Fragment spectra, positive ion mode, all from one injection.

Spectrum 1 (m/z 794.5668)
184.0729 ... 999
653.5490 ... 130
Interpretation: The ion is C45H81NO8P+. Likely class: Glycerophospholipids. RT 11.1 min. Collision energy 25.
Annotated peaks: 184.0729 C5H15NO4P+

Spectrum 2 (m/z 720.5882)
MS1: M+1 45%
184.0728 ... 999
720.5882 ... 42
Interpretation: The ion is C40H83NO7P+. Likely class: Glycerophospholipids. RT 11.2 min. Collision energy 25.
Annotated peaks: 184.0728 C5H15NO4P+ | 720.5882 precursor

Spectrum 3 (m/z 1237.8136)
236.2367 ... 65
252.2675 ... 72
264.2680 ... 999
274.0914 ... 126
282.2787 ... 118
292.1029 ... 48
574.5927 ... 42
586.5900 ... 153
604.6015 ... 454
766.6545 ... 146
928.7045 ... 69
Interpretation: Ion C63H117N2O21+, likely [M+H]+ of C63H116N2O21; structure open. Likely class: Sphingolipids. RT 11.2 min. Collision energy 25.
Annotated peaks: 236.2367 C16H30N+ | 264.2680 C18H34N+ | 274.0914 C11H16NO7+ | 282.2787 C18H36NO+ | 292.1029 C11H18NO8+ | 766.6545 C46H88NO7+
Candidates for C63H116N2O21 [M+H]+, with the chance of each: GM3 d18:1/22:0, CCCCCCCCCCCCCC=CC(O)C(COC1OC(CO)C(OC2OC(CO)C(O)C(OC3(C(=O)O)CC(O)C(NC(C)=O)C(C(O)C(O)CO)O3)C2O)C(O)C1O)NC(=O)CCCCCCCCCCCCCCCCCCCCC: 45% | none of these: 55%

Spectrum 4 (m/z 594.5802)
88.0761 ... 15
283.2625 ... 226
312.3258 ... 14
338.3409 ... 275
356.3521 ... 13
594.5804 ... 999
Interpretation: The ion is C38H76NO3+. RT 11.2 min. Collision energy 25.
Annotated peaks: 88.0761 C4H10NO+ | 283.2625 C18H35O2+ | 312.3258 C20H42NO+ | 338.3409 C22H44NO+ | 356.3521 C22H46NO2+ | 594.5804 precursor

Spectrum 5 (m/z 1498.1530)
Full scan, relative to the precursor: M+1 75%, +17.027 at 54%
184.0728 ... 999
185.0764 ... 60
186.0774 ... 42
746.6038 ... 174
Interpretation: Unassigned. RT 11.3 min. Collision energy 25.

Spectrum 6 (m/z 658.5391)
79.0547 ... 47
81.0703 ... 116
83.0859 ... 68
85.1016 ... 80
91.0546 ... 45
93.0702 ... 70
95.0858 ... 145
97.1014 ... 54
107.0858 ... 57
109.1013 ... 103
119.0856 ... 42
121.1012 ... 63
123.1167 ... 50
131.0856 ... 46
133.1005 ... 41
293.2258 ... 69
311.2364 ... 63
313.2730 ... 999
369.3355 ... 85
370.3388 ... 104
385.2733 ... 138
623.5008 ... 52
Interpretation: DG 16:0_22:6, C41H68O5, [M+NH4]+; diacylglycerol by its class-specific fragments. Chain lengths come from the fragments; sn-positions and double-bond positions are open. RT 11.3 min. Collision energy 25.
Annotated peaks: 79.0547 C6H7+ | 81.0703 C6H9+ | 83.0859 C6H11+ | 85.1016 C6H13+ | 91.0546 C7H7+ | 93.0702 C7H9+ | 95.0858 C7H11+ | 97.1014 C7H13+ | 107.0858 C8H11+ | 109.1013 C8H13+ | 119.0856 C9H11+ | 121.1012 C9H13+ | 123.1167 C9H15+ | 131.0856 C10H11+ | 133.1005 C10H13+ | 293.2258 C22H29+ | 311.2364 C22H31O+ | 313.2730 C19H37O3+ | 369.3355 C23H45O3+ | 385.2733 C25H37O3+

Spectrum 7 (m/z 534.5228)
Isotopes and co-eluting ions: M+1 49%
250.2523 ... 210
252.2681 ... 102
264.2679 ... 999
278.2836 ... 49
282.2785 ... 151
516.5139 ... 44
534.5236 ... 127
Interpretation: Head-group and chain ions give ceramide: Cer 18:1;O2/17:0, C35H69NO3, [M+H-H2O]+. Double-bond positions are not determined. RT 11.3 min. Collision energy 25.
Annotated peaks: 250.2523 C17H32N+ | 252.2681 C17H34N+ | 264.2679 C18H34N+ | 278.2836 C19H36N+ | 282.2785 C18H36NO+ | 516.5139 C35H66NO+ (H2O lost) | 534.5236 precursor

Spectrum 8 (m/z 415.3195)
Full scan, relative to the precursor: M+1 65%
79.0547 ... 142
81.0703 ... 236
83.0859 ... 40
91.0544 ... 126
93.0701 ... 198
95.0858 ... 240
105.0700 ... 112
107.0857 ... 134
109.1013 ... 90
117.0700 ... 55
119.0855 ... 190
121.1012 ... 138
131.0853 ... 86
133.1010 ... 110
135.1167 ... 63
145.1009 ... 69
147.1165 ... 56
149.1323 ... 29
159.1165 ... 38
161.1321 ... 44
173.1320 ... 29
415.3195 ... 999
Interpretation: The ion is C27H43O3+. RT 11.3 min. Collision energy 25.
Annotated peaks: 79.0547 C6H7+ | 81.0703 C6H9+ | 83.0859 C6H11+ | 91.0544 C7H7+ | 93.0701 C7H9+ | 95.0858 C7H11+ | 105.0700 C8H9+ | 107.0857 C8H11+ | 109.1013 C8H13+ | 117.0700 C9H9+ | 119.0855 C9H11+ | 121.1012 C9H13+ | 131.0853 C10H11+ | 133.1010 C10H13+ | 135.1167 C10H15+ | 145.1009 C11H13+ | 147.1165 C11H15+ | 149.1323 C11H17+ | 159.1165 C12H15+ | 161.1321 C12H17+ | 173.1320 C13H17+ | 415.3195 precursor

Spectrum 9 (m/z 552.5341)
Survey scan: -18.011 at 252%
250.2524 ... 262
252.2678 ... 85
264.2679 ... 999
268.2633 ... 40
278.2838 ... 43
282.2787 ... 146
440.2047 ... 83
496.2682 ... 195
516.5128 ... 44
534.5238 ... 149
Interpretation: ceramide; Cer 18:1;O2/17:0; C35H69NO3; [M+H]+. Double-bond positions are not determined. RT 11.4 min. Collision energy 25.
Annotated peaks: 250.2524 C17H32N+ | 252.2678 C17H34N+ | 264.2679 C18H34N+ | 268.2633 C17H34NO+ | 278.2838 C19H36N+ | 282.2787 C18H36NO+ | 516.5128 C35H66NO+ (2 H2O lost) | 534.5238 C35H68NO2+ (H2O lost)

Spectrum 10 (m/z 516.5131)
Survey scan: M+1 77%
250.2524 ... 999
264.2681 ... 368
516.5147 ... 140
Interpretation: The ion is C35H66NO+. RT 11.4 min. Collision energy 25.
Annotated peaks: 250.2524 C17H32N+ | 264.2681 C18H34N+ | 516.5147 precursor

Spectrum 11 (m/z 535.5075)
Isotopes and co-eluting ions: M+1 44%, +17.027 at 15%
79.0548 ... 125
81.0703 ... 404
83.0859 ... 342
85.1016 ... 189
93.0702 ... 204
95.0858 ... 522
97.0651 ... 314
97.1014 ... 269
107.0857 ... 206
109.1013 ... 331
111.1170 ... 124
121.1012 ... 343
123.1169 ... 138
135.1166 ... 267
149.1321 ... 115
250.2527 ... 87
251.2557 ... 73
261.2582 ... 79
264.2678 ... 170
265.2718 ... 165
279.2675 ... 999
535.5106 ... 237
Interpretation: Precursor ion composition C35H67O3+; no structure assigned. RT 11.4 min. Collision energy 25.
Annotated peaks: 79.0548 C6H7+ | 81.0703 C6H9+ | 83.0859 C6H11+ | 85.1016 C6H13+ | 93.0702 C7H9+ | 95.0858 C7H11+ | 97.0651 C6H9O+ | 97.1014 C7H13+ | 107.0857 C8H11+ | 109.1013 C8H13+ | 111.1170 C8H15+ | 121.1012 C9H13+ | 123.1169 C9H15+ | 135.1166 C10H15+ | 149.1321 C11H17+ | 261.2582 C19H33+ | 279.2675 C19H35O+ | 535.5106 precursor

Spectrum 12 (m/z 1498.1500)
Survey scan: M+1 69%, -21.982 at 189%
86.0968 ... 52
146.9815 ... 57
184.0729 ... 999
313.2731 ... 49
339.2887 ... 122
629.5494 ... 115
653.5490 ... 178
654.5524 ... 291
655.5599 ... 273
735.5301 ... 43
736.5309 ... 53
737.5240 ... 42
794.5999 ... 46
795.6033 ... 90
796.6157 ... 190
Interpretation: No annotation. RT 11.4 min. Collision energy 25.

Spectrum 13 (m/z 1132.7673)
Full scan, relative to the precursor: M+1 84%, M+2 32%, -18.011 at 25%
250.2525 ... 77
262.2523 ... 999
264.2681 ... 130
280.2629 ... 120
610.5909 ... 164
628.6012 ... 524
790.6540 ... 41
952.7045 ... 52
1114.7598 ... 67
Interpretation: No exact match. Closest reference: Hex2Cer 42:3;O2 ([M+H]+ 970.7189), shifted by +162.0528 (+C6H10O5). So [M+H]+ of C60H109NO18. Reads as a hexose added (glycoside). The link is tentative. RT 11.4 min. Collision energy 25.
Annotated peaks: 262.2523 C18H32N+ | 280.2629 C18H34NO+ | 1114.7598 C60H108NO17+ (H2O lost)

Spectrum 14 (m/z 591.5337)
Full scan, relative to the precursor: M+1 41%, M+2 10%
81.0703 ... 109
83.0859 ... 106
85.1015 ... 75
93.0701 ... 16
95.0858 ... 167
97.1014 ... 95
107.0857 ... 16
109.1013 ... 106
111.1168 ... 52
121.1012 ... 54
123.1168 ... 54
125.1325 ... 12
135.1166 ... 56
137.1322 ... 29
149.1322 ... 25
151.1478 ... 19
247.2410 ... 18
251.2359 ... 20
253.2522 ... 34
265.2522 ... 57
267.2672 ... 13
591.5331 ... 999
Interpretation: The ion is C38H71O4+. Likely class: Glycerolipids. RT 11.4 min. Collision energy 25.
Annotated peaks: 81.0703 C6H9+ | 83.0859 C6H11+ | 85.1015 C6H13+ | 93.0701 C7H9+ | 95.0858 C7H11+ | 97.1014 C7H13+ | 107.0857 C8H11+ | 109.1013 C8H13+ | 111.1168 C8H15+ | 121.1012 C9H13+ | 123.1168 C9H15+ | 125.1325 C9H17+ | 135.1166 C10H15+ | 137.1322 C10H17+ | 149.1322 C11H17+ | 151.1478 C11H19+ | 253.2522 C17H33O+ | 265.2522 C18H33O+ | 591.5331 precursor

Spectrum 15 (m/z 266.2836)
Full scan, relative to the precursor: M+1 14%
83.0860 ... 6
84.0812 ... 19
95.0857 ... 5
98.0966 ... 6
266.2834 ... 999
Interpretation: The ion is C18H36N+. RT 11.5 min. Collision energy 25.
Annotated peaks: 83.0860 C6H11+ | 84.0812 C5H10N+ | 95.0857 C7H11+ | 98.0966 C6H12N+ | 266.2834 precursor

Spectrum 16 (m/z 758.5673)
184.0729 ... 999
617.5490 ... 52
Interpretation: The ion is C42H81NO8P+. Likely class: Glycerophospholipids. RT 11.5 min. Collision energy 25.
Annotated peaks: 184.0729 C5H15NO4P+ | 617.5490 C40H73O4+

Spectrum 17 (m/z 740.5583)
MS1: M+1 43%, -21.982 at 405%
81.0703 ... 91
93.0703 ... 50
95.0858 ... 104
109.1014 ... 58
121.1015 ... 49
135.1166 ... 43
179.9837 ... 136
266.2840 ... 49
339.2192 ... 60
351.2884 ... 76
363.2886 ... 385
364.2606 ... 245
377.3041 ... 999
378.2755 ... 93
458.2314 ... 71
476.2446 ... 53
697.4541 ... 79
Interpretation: The ion is C42H79NO7P+. Likely class: Glycerophospholipids. RT 11.5 min. Collision energy 25.
Annotated peaks: 81.0703 C6H9+ | 93.0703 C7H9+ | 95.0858 C7H11+ | 109.1014 C8H13+ | 121.1015 C9H13+ | 135.1166 C10H15+ | 266.2840 C18H36N+ | 363.2886 C23H39O3+ | 364.2606 C18H39NO4P+ | 377.3041 C24H41O3+ | 458.2314 C22H37NO7P+

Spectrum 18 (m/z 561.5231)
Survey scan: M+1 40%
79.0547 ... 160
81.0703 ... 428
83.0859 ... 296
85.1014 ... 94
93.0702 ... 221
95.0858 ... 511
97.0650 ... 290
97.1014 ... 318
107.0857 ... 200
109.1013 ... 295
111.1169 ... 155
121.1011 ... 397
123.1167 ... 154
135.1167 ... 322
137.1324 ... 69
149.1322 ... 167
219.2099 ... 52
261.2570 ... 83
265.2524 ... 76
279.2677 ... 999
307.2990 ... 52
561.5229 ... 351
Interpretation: Best ion formula, uncertain: C37H69O3+. RT 11.5 min. Collision energy 25.
Annotated peaks: 79.0547 C6H7+ | 81.0703 C6H9+ | 83.0859 C6H11+ | 85.1014 C6H13+ | 93.0702 C7H9+ | 95.0858 C7H11+ | 97.0650 C6H9O+ | 97.1014 C7H13+ | 107.0857 C8H11+ | 109.1013 C8H13+ | 111.1169 C8H15+ | 121.1011 C9H13+ | 123.1167 C9H15+ | 135.1167 C10H15+ | 137.1324 C10H17+ | 149.1322 C11H17+ | 219.2099 C16H27+ | 261.2570 C19H33+ | 265.2524 C18H33O+ | 279.2677 C19H35O+ | 307.2990 C21H39O+ | 561.5229 precursor

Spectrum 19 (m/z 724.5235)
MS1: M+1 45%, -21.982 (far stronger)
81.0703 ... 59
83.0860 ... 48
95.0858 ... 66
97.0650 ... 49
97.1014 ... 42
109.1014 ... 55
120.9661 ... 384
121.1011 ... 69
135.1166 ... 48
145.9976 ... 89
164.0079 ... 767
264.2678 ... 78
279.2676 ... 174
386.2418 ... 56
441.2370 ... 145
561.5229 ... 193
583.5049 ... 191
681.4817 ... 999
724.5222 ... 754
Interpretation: Ion C39H76NNaO7P+, likely [M+Na]+ of C39H76NO7P; structure open. RT 11.5 min. Collision energy 25.
Annotated peaks: 81.0703 C6H9+ | 83.0860 C6H11+ | 95.0858 C7H11+ | 97.0650 C6H9O+ | 97.1014 C7H13+ | 109.1014 C8H13+ | 121.1011 C9H13+ | 135.1166 C10H15+ | 145.9976 C2H6NNaO3P+ | 164.0079 C2H8NNaO4P+ | 264.2678 C18H34N+ | 279.2676 C19H35O+ | 441.2370 C21H39NaO6P+ | 583.5049 C37H68NaO3+ | 681.4817 C37H71NaO7P+ (C2H5N lost) | 724.5222 precursor

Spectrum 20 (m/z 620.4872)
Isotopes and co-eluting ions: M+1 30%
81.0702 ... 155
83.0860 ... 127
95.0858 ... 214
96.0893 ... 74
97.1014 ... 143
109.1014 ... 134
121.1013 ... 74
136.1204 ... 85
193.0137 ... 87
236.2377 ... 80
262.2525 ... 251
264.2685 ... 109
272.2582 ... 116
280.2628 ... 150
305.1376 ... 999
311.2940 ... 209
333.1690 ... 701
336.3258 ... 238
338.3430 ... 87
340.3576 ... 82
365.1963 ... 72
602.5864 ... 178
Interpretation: The ion is C37H66NO6+. Likely class: Benzene and substituted derivatives. RT 11.5 min. Collision energy 25.
Annotated peaks: 81.0702 C6H9+ | 83.0860 C6H11+ | 95.0858 C7H11+ | 97.1014 C7H13+ | 109.1014 C8H13+ | 121.1013 C9H13+ | 193.0137 C9H5O5+ | 236.2377 C16H30N+ | 262.2525 C18H32N+ | 264.2685 C18H34N+ | 272.2582 C16H34NO2+ | 280.2628 C18H34NO+ | 305.1376 C17H21O5+ | 311.2940 C20H39O2+ | 333.1690 C19H25O5+ | 336.3258 C22H42NO+ | 338.3430 C22H44NO+ | 340.3576 C22H46NO+ | 365.1963 C20H29O6+

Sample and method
Organism or sample type: Homo sapiens
Acquired on: ABI Sciex 6600 TripleTOF
Run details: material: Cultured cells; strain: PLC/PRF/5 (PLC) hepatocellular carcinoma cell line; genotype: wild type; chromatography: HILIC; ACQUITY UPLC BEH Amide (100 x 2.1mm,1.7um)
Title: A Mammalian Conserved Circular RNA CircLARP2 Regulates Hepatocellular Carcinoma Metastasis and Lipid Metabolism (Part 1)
